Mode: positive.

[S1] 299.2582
{57.0704 : 37.5 [C4H9+]; 67.0546 : 54.0 [C5H7+]; 69.0702 : 42.0 [C5H9+]; 71.0858 : 29.9 [C5H11+]; 79.0544 : 23.0 [C6H7+]; 81.0336 : 67.1; 81.0700 : 70.6 [C6H9+]; 83.0857 : 41.4 [C6H11+]; 89.0597 : 35.9; 95.0492 : 100.0 [C6H7O+]; 95.0855 : 61.0 [C7H11+]; 97.1012 : 26.5 [C7H13+]; 107.0492 : 25.6; 109.1013 : 30.2 [C8H13+ (C10H22O3 lost)]; 121.1014 : 21.0 [C9H13+ (C9H22O3 lost)]; 123.1171 : 24.1 [C9H15+ (C9H20O3 lost)]; 133.0863 : 20.2; 141.1277 : 24.2 [C9H17O+ (C9H18O2 lost)]}
Interpretation: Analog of FA 18:2; mass difference +18.0106, +H2O. That gives C18H35O3+. The scaffold is a hypothesis. It comes off at 6.5 min.

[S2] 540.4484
{57.0704 : 38.8 [C4H9+]; 69.0703 : 4.4 [C5H9+]; 71.0858 : 38.2 [C5H11+]; 73.0652 : 4.3 [C4H9O+]; 83.0857 : 5.5 [C6H11+]; 85.1013 : 25.9 [C6H13+]; 87.0442 : 6.1 [C4H7O2+]; 89.0598 : 100.0; 97.1015 : 4.4 [C7H13+]; 103.0393 : 4.5 [C4H7O3+]; 133.0863 : 64.6; 177.1125 : 11.3; 327.2018 : 13.8 [C14H31O8+]}
Interpretation: C28H62NO8+; most likely C28H58O8 as [M+NH4]+. No structure assigned. Estimated probability 0.99. It comes off at 6.4 min.
Ranked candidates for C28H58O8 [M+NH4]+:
- 0.48 CCCCCCCCCCCCCCOCCOCCOCCOCCOCCOCCOCCO
- 0.52 something else

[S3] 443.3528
{55.0547 : 9.4 [C4H7+]; 57.0704 : 16.1 [C4H9+]; 69.0702 : 33.7 [C5H9+]; 81.0701 : 26.3 [C6H9+]; 83.0857 : 16.4 [C6H11+]; 90.9766 : 9.0; 95.0856 : 20.8 [C7H11+]; 97.1013 : 12.0 [C7H13+]; 107.0857 : 9.5 [C8H11+]; 109.1013 : 18.2 [C8H13+]; 123.1171 : 11.4 [C9H15+]; 149.0964 : 28.4 [C10H13O+]; 151.0756 : 9.5 [C9H11O2+]; 165.0912 : 100.0 [C10H13O2+]; 179.0705 : 65.1 [C10H11O3+]; 203.1073 : 10.8 [C13H15O2+]; 205.1228 : 9.5 [C13H17O2+]; 443.3549 : 36.8 [C29H47O3+ (precursor)]}
Interpretation: Ion formula C29H47O3+; adduct and structure open. Estimated probability 1.00. It comes off at 6.5 min.

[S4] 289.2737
{57.0704 : 100.0 [C4H9+]; 58.0737 : 4.6; 71.0858 : 87.4 [C5H11+]; 72.0892 : 4.2; 85.1013 : 51.3 [C6H13+]; 89.0598 : 61.8; 107.0704 : 53.4 [C4H11O3+ (C13H26 lost)]}
Interpretation: C17H37O3+; most likely C17H36O3 as [M+H]+. No structure assigned. Estimated probability 1.00. It comes off at 6.2 min.
Ranked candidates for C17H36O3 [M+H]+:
- 0.27 2-(2-tridecoxyethoxy)ethanol, CCCCCCCCCCCCCOCCOCCO
- 0.73 something else

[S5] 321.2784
{55.0547 : 33.8 [C4H7+]; 57.0704 : 33.0 [C4H9+]; 67.0546 : 69.5 [C5H7+]; 69.0702 : 83.9 [C5H9+]; 81.0700 : 95.8 [C6H9+]; 83.0857 : 65.8 [C6H11+]; 93.0699 : 41.7 [C7H9+]; 95.0856 : 100.0 [C7H11+]; 97.1013 : 60.2 [C7H13+]; 107.0857 : 33.0 [C8H11+]; 109.1013 : 47.5 [C8H13+]; 119.0857 : 32.0 [C9H11+]; 121.1014 : 50.2 [C9H13+]; 133.1016 : 28.8 [C10H13+ (C11H24O2 lost)]; 135.1171 : 38.3 [C10H15+ (C11H22O2 lost)]; 184.8893 : 29.4; 245.2267 : 28.9 [C18H29+ (C3H8O2 lost)]; 263.2367 : 37.5 [C18H31O+ (C3H6O lost)]}
Interpretation: Ion formula C21H37O2+; adduct and structure open. Estimated probability 1.00. It comes off at 6.7 min.

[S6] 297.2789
{57.0703 : 66.7 [C4H9+]; 67.0545 : 35.6 [C5H7+]; 69.0701 : 100.0 [C5H9+]; 71.0858 : 49.8 [C5H11+]; 81.0700 : 82.6 [C6H9+]; 83.0856 : 96.0 [C6H11+]; 93.0699 : 45.1 [C7H9+]; 95.0855 : 86.3 [C7H11+]; 97.0648 : 34.6 [C6H9O+]; 97.1012 : 83.2 [C7H13+]; 107.0856 : 51.6 [C8H11+ (C11H26O2 lost)]; 109.1013 : 49.2 [C8H13+ (C11H24O2 lost)]; 111.1169 : 39.9 [C8H15+ (C11H22O2 lost)]; 121.1013 : 82.0 [C9H13+ (C10H24O2 lost)]; 135.1170 : 90.6 [C10H15+ (C9H22O2 lost)]; 149.1325 : 59.6 [C11H17+ (C8H20O2 lost)]; 247.2419 : 75.1 [C18H31+ (CH6O2 lost)]; 265.2524 : 44.9 [C18H33O+ (CH4O lost)]}
Interpretation: Ion formula C19H37O2+; adduct and structure open. Estimated probability 1.00. It comes off at 6.7 min.

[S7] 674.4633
{55.0547 : 26.0 [C4H7+]; 81.0700 : 7.5 [C6H9+]; 83.0493 : 100.0 [C5H7O+]; 89.0598 : 8.0; 107.0856 : 8.8 [C8H11+]; 119.0859 : 9.3 [C9H11+]; 121.1014 : 7.7 [C9H13+]; 133.0863 : 9.1; 133.1015 : 8.2 [C10H13+]; 135.1171 : 10.6 [C10H15+]; 147.1171 : 8.4 [C11H15+]; 157.1013 : 7.8 [C12H13+]; 183.1171 : 14.4 [C14H15+]; 185.1329 : 7.5 [C14H17+]; 201.1277 : 22.5 [C14H17O+]; 211.1483 : 22.2 [C16H19+]; 407.3307 : 7.1 [C29H43O+]; 419.3315 : 9.0 [C30H43O+]}
Interpretation: C39H64NO8+; most likely C39H60O8 as [M+NH4]+. No structure assigned. Estimated probability 0.97. It comes off at 6.4 min.
Ranked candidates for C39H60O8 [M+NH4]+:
- 0.06 CC=CC(=O)OCC12C(O)CC3(C)C(=CCC4C5(C)CCC(O)C(C)(COC(=O)C(C)=CC)C5CCC43C)C1CC(C)(C)C(O)C2O
- 0.05 CC=C(C)C(=O)OC1C(O)C(C)(C)CC2C3=CCC4C5(C)CCC(O)C(C)(C)C5CCC4(C)C3(C)CC(OC(C)=O)C21COC(C)=O
- 0.05 CC=C(C)C(=O)OC1C(OC(C)=O)C2(CO)C(OC(C)=O)CC3(C)C(=CCC4C5(C)CCC(O)C(C)(C)C5CCC43C)C2CC1(C)C (in silico)
- 0.03 CC=C(C)C(=O)OC1C(OC(=O)C(C)=CC)C2(CO)C(CC1(C)C)C1=CCC3C4(C)CCC(O)C(C)C4CCC3(C)C1(C)C(O)C2O
- 0.81 something else

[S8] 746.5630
{57.0704 : 23.6 [C4H9+]; 71.0858 : 26.1 [C5H11+]; 73.0651 : 7.8 [C4H9O+]; 85.1013 : 19.3 [C6H13+]; 87.0442 : 12.6 [C4H7O2+]; 89.0598 : 100.0 [C4H9O2+]; 117.0911 : 6.7 [C6H13O2+]; 133.0863 : 50.3 [C6H13O3+]; 177.1123 : 11.5 [C8H17O4+]}
Interpretation: C37H80NO13+; most likely C37H76O13 as [M+NH4]+. No structure assigned. Estimated probability 0.98. It comes off at 6.2 min.
Ranked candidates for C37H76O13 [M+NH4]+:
- 0.30 CCCCCCCCCCCCCOCCOCCOCCOCCOCCOCCOCCOCCOCCOCCOCCOCCO
- 0.06 CC(C)CCCCCCCCCCOCCOCCOCCOCCOCCOCCOCCOCCOCCOCCOCCOCCO
- 0.64 something else

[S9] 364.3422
{57.0704 : 94.8 [C4H9+]; 71.0859 : 100.0 [C5H11+]; 72.0892 : 5.3; 85.1013 : 69.9 [C6H13+]; 87.0441 : 16.6 [C4H7O2+]; 89.0598 : 71.1; 99.1169 : 5.6 [C7H15+]; 103.0390 : 23.9 [C4H7O3+]; 103.0754 : 10.3 [C5H11O2+]; 107.0704 : 11.1 [C4H11O3+]; 119.0706 : 14.1 [C5H11O3+]; 133.0863 : 25.0; 147.0655 : 9.5; 151.0967 : 98.8 [C6H15O4+]; 152.1000 : 6.9; 165.0761 : 9.6; 347.3155 : 20.5 [C20H43O4+ (NH3 lost)]; 348.3193 : 5.8}
Interpretation: C20H46NO4+; most likely C20H42O4 as [M+NH4]+. No structure assigned. Estimated probability 0.99. It comes off at 6.3 min.
Ranked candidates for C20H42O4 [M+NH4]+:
- 0.44 2-[2-(2-tetradecoxyethoxy)ethoxy]ethanol, CCCCCCCCCCCCCCOCCOCCOCCO
- 0.56 something else

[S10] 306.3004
{57.0704 : 84.7 [C4H9+]; 71.0858 : 84.3 [C5H11+]; 72.0892 : 4.8; 85.1013 : 52.2 [C6H13+]; 89.0598 : 72.7; 99.1168 : 5.3 [C7H15+]; 107.0704 : 100.0 [C4H11O3+ (C13H29N lost)]; 108.0738 : 5.5; 289.2739 : 11.3 [C17H37O3+ (NH3 lost)]}
Interpretation: C17H40NO3+; most likely C17H36O3 as [M+NH4]+. No structure assigned. Likely class: Organooxygen compounds. Estimated probability 0.98. It comes off at 6.2 min.
Ranked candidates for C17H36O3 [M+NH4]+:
- 0.17 2-(2-tridecoxyethoxy)ethanol, CCCCCCCCCCCCCOCCOCCO
- 0.83 something else

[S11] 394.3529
{57.0704 : 27.3 [C4H9+]; 71.0858 : 26.9 [C5H11+]; 85.1013 : 16.0 [C6H13+]; 89.0597 : 100.0; 90.0631 : 4.4; 107.0704 : 6.7 [C4H11O3+]; 133.0862 : 49.5; 151.0966 : 8.3 [C6H15O4+]; 177.1124 : 8.9; 195.1232 : 73.8 [C8H19O5+ (C13H29N lost)]; 196.1266 : 6.1; 377.3263 : 14.2 [C21H45O5+ (NH3 lost)]}
Interpretation: C21H48NO5+; most likely C21H44O5 as [M+NH4]+. No structure assigned. Likely class: Organooxygen compounds. Estimated probability 0.99. It comes off at 6.3 min.
Ranked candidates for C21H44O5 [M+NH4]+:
- 0.30 2-[2-[2-(2-tridecoxyethoxy)ethoxy]ethoxy]ethanol, CCCCCCCCCCCCCOCCOCCOCCOCCO
- 0.05 2-[2-[2-[2-(11-methyldodecoxy)ethoxy]ethoxy]ethoxy]ethanol, CC(C)CCCCCCCCCCOCCOCCOCCOCCO
- 0.65 something else

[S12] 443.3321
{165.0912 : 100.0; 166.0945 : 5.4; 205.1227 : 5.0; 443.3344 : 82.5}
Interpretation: Unassigned. It comes off at 6.2 min.

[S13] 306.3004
{57.0704 : 38.6 [C4H9+]; 67.0546 : 4.9 [C5H7+]; 69.0702 : 4.8 [C5H9+]; 71.0859 : 33.7 [C5H11+]; 81.0700 : 9.8 [C6H9+]; 85.1013 : 24.5 [C6H13+]; 89.0598 : 78.1; 90.9766 : 19.3; 95.0856 : 9.7 [C7H11+]; 107.0704 : 100.0 [C4H11O3+ (C13H29N lost)]; 108.0738 : 5.5; 109.1013 : 6.9 [C8H13+ (C9H27NO3 lost)]; 289.2734 : 6.8 [C17H37O3+ (NH3 lost)]}
Interpretation: C17H40NO3+; most likely C17H36O3 as [M+NH4]+. No structure assigned. Estimated probability 0.97. It comes off at 6.4 min.
Ranked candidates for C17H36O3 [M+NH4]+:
- 0.16 2-(2-tridecoxyethoxy)ethanol, CCCCCCCCCCCCCOCCOCCO
- 0.84 something else

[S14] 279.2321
{55.0547 : 12.3 [C4H7+]; 57.0704 : 42.5 [C4H9+]; 67.0546 : 68.3 [C5H7+]; 69.0702 : 17.7 [C5H9+]; 79.0544 : 10.2 [C6H7+]; 81.0701 : 100.0 [C6H9+ (C12H22O2 lost)]; 83.0857 : 17.2 [C6H11+ (C12H20O2 lost)]; 93.0699 : 14.8 [C7H9+ (C11H22O2 lost)]; 95.0856 : 97.2 [C7H11+ (C11H20O2 lost)]; 107.0856 : 13.5 [C8H11+ (C10H20O2 lost)]; 109.1013 : 70.8 [C8H13+ (C10H18O2 lost)]; 121.1015 : 17.0 [C9H13+ (C9H18O2 lost)]; 123.1170 : 31.7 [C9H15+ (C9H16O2 lost)]; 127.1121 : 12.7 [C8H15O+ (C10H16O lost)]; 135.1172 : 11.9 [C10H15+ (C8H16O2 lost)]; 169.1225 : 26.0 [C10H17O2+ (C8H14 lost)]; 261.2213 : 10.8 [C18H29O+ (H2O lost)]; 279.2320 : 54.7 [C18H31O2+ (precursor)]}
Interpretation: Ion formula C18H31O2+; adduct and structure open. Estimated probability 1.00. It comes off at 6.6 min.

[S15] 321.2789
{57.0703 : 11.2 [C4H9+]; 67.0546 : 36.5 [C5H7+]; 69.0702 : 20.3 [C5H9+]; 79.0544 : 14.0 [C6H7+]; 81.0700 : 51.4 [C6H9+]; 83.0856 : 15.6 [C6H11+]; 87.0441 : 35.6 [C4H7O2+]; 91.0543 : 11.2 [C7H7+]; 93.0699 : 21.2 [C7H9+]; 95.0492 : 19.7 [C6H7O+]; 95.0855 : 48.5 [C7H11+]; 107.0856 : 16.2 [C8H11+]; 109.1013 : 19.9 [C8H13+]; 113.0598 : 100.0 [C6H9O2+]; 121.1014 : 22.0 [C9H13+]; 133.1015 : 12.9 [C10H13+ (C11H24O2 lost)]; 135.1171 : 15.3 [C10H15+ (C11H22O2 lost)]; 321.2788 : 24.3 [C21H37O2+ (precursor)]}
Interpretation: Ion formula C21H37O2+; adduct and structure open. Estimated probability 1.00. It comes off at 6.4 min.

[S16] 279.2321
{55.0548 : 9.6 [C4H7+]; 57.0704 : 10.3 [C4H9+]; 67.0546 : 69.6 [C5H7+]; 69.0702 : 19.0 [C5H9+]; 81.0700 : 100.0 [C6H9+ (C12H22O2 lost)]; 83.0857 : 18.1 [C6H11+ (C12H20O2 lost)]; 93.0699 : 9.4 [C7H9+ (C11H22O2 lost)]; 95.0856 : 97.4 [C7H11+ (C11H20O2 lost)]; 97.1013 : 12.4 [C7H13+ (C11H18O2 lost)]; 107.0856 : 13.2 [C8H11+ (C10H20O2 lost)]; 109.1014 : 67.9 [C8H13+ (C10H18O2 lost)]; 121.1015 : 13.6 [C9H13+ (C9H18O2 lost)]; 123.1170 : 38.8 [C9H15+ (C9H16O2 lost)]; 133.1015 : 9.5 [C10H13+ (C8H18O2 lost)]; 135.1172 : 12.2 [C10H15+ (C8H16O2 lost)]; 137.1329 : 12.4 [C10H17+ (C8H14O2 lost)]; 263.2370 : 9.3; 279.2320 : 25.1 [C18H31O2+ (precursor)]}
Interpretation: Ion formula C18H31O2+; adduct and structure open. May be an in-source fragment. Estimated probability 1.00. It comes off at 6.3 min.

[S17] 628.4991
{57.0704 : 37.0 [C4H9+]; 69.0703 : 4.1 [C5H9+]; 71.0858 : 34.0 [C5H11+]; 73.0652 : 6.5 [C4H9O+]; 83.0858 : 4.1 [C6H11+]; 85.1013 : 19.0 [C6H13+]; 87.0444 : 6.3 [C4H7O2+]; 89.0598 : 100.0 [C4H9O2+]; 90.0632 : 4.6; 117.0915 : 5.5 [C6H13O2+]; 133.0863 : 55.4 [C6H13O3+]; 177.1124 : 11.6 [C8H17O4+]}
Interpretation: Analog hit: Polidocanol | CCCCCCCCCCCCOCCOCCOCCOCCOCCOCCOCCOCCOCCO | [M+NH4]+ | delta +28.0313 | +C2H4. Formula C32H66O10, [M+NH4]+. Suggests C2H4 more (chain two carbons longer, or two methyls). The scaffold is a hypothesis. It comes off at 6.4 min.

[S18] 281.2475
{55.0547 : 36.1 [C4H7+]; 57.0704 : 44.1 [C4H9+]; 67.0546 : 23.6 [C5H7+]; 69.0702 : 100.0 [C5H9+]; 71.0859 : 26.4 [C5H11+]; 81.0701 : 56.0 [C6H9+]; 83.0857 : 86.8 [C6H11+ (C12H22O2 lost)]; 95.0856 : 55.6 [C7H11+ (C11H22O2 lost)]; 97.1013 : 88.2 [C7H13+ (C11H20O2 lost)]; 107.0856 : 23.3 [C8H11+ (C10H22O2 lost)]; 109.1013 : 35.6 [C8H13+ (C10H20O2 lost)]; 111.1170 : 40.1 [C8H15+ (C10H18O2 lost)]; 121.1014 : 28.0 [C9H13+ (C9H20O2 lost)]; 133.1015 : 26.8 [C10H13+ (C8H20O2 lost)]; 135.1172 : 22.9 [C10H15+ (C8H18O2 lost)]; 147.1171 : 25.6 [C11H15+ (C7H18O2 lost)]; 245.2265 : 47.5 [C18H29+ (2 H2O lost)]; 263.2371 : 32.5 [C18H31O+ (H2O lost)]}
Interpretation: Ion formula C18H33O2+; adduct and structure open. Estimated probability 1.00. It comes off at 6.8 min.

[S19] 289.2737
{57.0704 : 65.9 [C4H9+]; 69.0703 : 6.4 [C5H9+]; 71.0858 : 58.8 [C5H11+]; 81.0701 : 8.7 [C6H9+]; 85.1013 : 34.7 [C6H13+]; 89.0598 : 100.0; 90.0630 : 7.6; 90.9767 : 11.4; 93.0700 : 11.3 [C7H9+ (C10H28O3 lost)]; 95.0856 : 14.1 [C7H11+ (C10H26O3 lost)]; 107.0704 : 88.5 [C4H11O3+ (C13H26 lost)]; 107.0857 : 15.0 [C8H11+ (C9H26O3 lost)]; 109.1014 : 9.5 [C8H13+ (C9H24O3 lost)]; 121.1014 : 16.3 [C9H13+ (C8H24O3 lost)]; 135.1171 : 12.7 [C10H15+ (C7H22O3 lost)]; 149.1330 : 7.9 [C11H17+ (C6H20O3 lost)]; 169.0862 : 11.4; 220.9358 : 5.7}
Interpretation: C17H37O3+; most likely C17H36O3 as [M+H]+. No structure assigned. Estimated probability 0.97. It comes off at 6.4 min.
Ranked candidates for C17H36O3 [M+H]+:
- 0.30 2-(2-tridecoxyethoxy)ethanol, CCCCCCCCCCCCCOCCOCCO
- 0.04 2-[2-(11-methyldodecoxy)ethoxy]ethanol, CC(C)CCCCCCCCCCOCCOCCO
- 0.66 something else

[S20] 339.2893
{55.0547 : 10.8 [C4H7+]; 57.0703 : 11.9 [C4H9+]; 67.0546 : 25.3 [C5H7+]; 69.0702 : 19.0 [C5H9+]; 76.0395 : 10.6; 81.0700 : 45.2 [C6H9+]; 83.0856 : 27.5 [C6H11+]; 85.0285 : 25.9 [C4H5O2+]; 87.0441 : 19.9 [C4H7O2+]; 93.0699 : 11.2 [C7H9+]; 95.0492 : 20.2 [C6H7O+]; 95.0855 : 41.7 [C7H11+]; 97.1012 : 17.3 [C7H13+]; 109.1014 : 26.5 [C8H13+]; 113.0598 : 100.0 [C6H9O2+]; 121.1014 : 22.7 [C9H13+]; 123.1170 : 13.2 [C9H15+]; 135.1171 : 11.7 [C10H15+]}
Interpretation: Ion formula C21H39O3+; adduct and structure open. Estimated probability 1.00. It comes off at 6.4 min.

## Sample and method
Species: Homo sapiens
Acquired on: Q Exactive
Study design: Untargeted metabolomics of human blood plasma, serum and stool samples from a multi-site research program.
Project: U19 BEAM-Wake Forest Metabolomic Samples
Keywords: Serum, Plasma, Fecal
Accession: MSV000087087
